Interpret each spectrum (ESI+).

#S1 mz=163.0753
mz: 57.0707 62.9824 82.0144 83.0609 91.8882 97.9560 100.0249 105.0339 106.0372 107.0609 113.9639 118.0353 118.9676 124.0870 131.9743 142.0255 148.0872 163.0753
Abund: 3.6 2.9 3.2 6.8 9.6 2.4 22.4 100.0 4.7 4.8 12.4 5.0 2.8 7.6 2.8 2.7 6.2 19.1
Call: Ion formula C10H11O2+; adduct and structure open. (p = 0.99). Elutes at 5.6 min.
Candidates, with the chance of each: 41% Benzoylacetone, CC(=O)CC(=O)c1ccccc1 as [M+H]+; 6% Allyl benzoate, C=CCOC(=O)c1ccccc1 as [M+H]+; 3% 3-hydroxypropyl benzoate, O=C(OCCCO)c1ccccc1 as [M+H-H2O]+; 50% something else

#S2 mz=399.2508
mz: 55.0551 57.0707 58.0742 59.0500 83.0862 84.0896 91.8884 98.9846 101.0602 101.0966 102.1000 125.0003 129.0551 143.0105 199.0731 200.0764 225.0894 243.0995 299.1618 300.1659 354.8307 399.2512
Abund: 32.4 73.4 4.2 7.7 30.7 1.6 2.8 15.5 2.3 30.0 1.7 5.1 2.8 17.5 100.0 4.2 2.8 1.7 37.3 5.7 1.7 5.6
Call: C18H39O7P, seen as [M+H]+; assigned to Tri(butoxyethyl)phosphate, CCCCOCCOP(=O)(OCCOCCCC)OCCOCCCC. Class: Organic phosphoric acids and derivatives. (p = 0.97). Elutes at 5.6 min.
Candidates for C18H39O7P [M+H]+, with the chance of each: 97% Tri(butoxyethyl)phosphate, CCCCOCCOP(=O)(OCCOCCCC)OCCOCCCC; 3% something else

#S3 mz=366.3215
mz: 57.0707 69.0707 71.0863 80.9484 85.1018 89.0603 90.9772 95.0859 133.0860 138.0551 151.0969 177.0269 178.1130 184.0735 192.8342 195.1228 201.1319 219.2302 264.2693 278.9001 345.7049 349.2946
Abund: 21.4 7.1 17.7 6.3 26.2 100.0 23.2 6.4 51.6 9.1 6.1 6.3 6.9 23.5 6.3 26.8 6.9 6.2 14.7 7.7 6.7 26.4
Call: Likely formula C19H40O5 ([M+NH4]+, ion C19H44NO5+). Class: Organooxygen compounds. (p = 0.95). Elutes at 5.8 min.
Candidates for C19H40O5 [M+NH4]+, with the chance of each: 50% 2-[2-[2-(2-undecoxyethoxy)ethoxy]ethoxy]ethanol, CCCCCCCCCCCOCCOCCOCCOCCO; 4% 2-[2-[2-[2-(8-methyldecoxy)ethoxy]ethoxy]ethoxy]ethanol, CCC(C)CCCCCCCOCCOCCOCCOCCO; 4% 2-[2-[2-[2-(9-methyldecoxy)ethoxy]ethoxy]ethoxy]ethanol, CC(C)CCCCCCCCOCCOCCOCCOCCO; 3% 2-[2-[2-[2-(4-methyldecoxy)ethoxy]ethoxy]ethoxy]ethanol, CCCCCCC(C)CCCOCCOCCOCCOCCO; 39% something else

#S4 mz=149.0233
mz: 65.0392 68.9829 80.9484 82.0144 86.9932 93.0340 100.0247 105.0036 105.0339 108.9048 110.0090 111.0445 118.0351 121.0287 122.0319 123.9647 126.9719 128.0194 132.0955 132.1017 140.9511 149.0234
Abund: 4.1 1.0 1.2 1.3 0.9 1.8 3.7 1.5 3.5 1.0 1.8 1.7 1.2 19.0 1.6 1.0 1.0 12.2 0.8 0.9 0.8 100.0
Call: Ion formula C8H5O3+; adduct and structure open. May be an in-source fragment. (p = 1.00). Elutes at 5.8 min.

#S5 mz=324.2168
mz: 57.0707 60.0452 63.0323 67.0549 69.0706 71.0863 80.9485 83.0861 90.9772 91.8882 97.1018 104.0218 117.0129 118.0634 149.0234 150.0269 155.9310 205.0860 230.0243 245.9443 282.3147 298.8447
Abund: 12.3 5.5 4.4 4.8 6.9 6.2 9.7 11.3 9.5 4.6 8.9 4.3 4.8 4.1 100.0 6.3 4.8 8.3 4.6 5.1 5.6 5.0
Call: Likely formula C18H26O4 ([M+NH4]+, ion C18H30NO4+). Class: Benzene and substituted derivatives. (p = 0.95). Elutes at 5.8 min.
Candidates for C18H26O4 [M+NH4]+, with the chance of each: 14% Dipentyl phthalate, CCCCCOC(=O)c1ccccc1C(=O)OCCCCC; 3% Monoisodecyl phthalate, CC(C)CCCCCCCOC(=O)c1ccccc1C(=O)O; 83% something else

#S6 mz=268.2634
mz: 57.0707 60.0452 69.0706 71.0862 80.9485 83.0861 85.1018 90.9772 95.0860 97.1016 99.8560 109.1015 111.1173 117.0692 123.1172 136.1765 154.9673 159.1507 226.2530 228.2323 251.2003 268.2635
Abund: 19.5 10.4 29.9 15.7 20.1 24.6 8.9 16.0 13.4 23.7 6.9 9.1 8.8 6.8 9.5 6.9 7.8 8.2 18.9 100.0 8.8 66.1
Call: Ion formula C17H34NO+; adduct and structure open. (p = 0.99). Elutes at 5.9 min.

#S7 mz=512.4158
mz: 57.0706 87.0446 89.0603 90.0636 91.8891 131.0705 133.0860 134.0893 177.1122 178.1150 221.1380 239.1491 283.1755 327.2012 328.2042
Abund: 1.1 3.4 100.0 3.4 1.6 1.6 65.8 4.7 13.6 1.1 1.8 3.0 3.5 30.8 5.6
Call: Likely formula C26H54O8 ([M+NH4]+, ion C26H58NO8+). Class: Organooxygen compounds. (p = 0.96). Elutes at 5.9 min.
Candidates for C26H54O8 [M+NH4]+, with the chance of each: 30% Dodecylheptaglycol, CCCCCCCCCCCCOCCOCCOCCOCCOCCOCCOCCO; 5% CCCCCCCCCCC(C)OCCOCCOCCOCCOCCOCCOCCO (in silico); 65% something else

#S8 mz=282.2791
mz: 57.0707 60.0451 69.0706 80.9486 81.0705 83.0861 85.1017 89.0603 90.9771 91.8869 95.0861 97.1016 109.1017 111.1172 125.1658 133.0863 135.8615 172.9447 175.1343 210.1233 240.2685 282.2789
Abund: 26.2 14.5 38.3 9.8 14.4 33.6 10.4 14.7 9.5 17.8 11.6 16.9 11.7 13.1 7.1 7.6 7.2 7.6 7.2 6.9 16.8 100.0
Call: Ion formula C18H36NO+; adduct and structure open. May be an in-source fragment. (p = 1.00). Elutes at 5.9 min.

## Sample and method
MS platform: Q Exactive
Study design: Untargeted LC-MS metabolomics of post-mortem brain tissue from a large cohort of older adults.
Sample metadata: run type: blank
Project: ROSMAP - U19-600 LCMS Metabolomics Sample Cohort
Keywords: brain
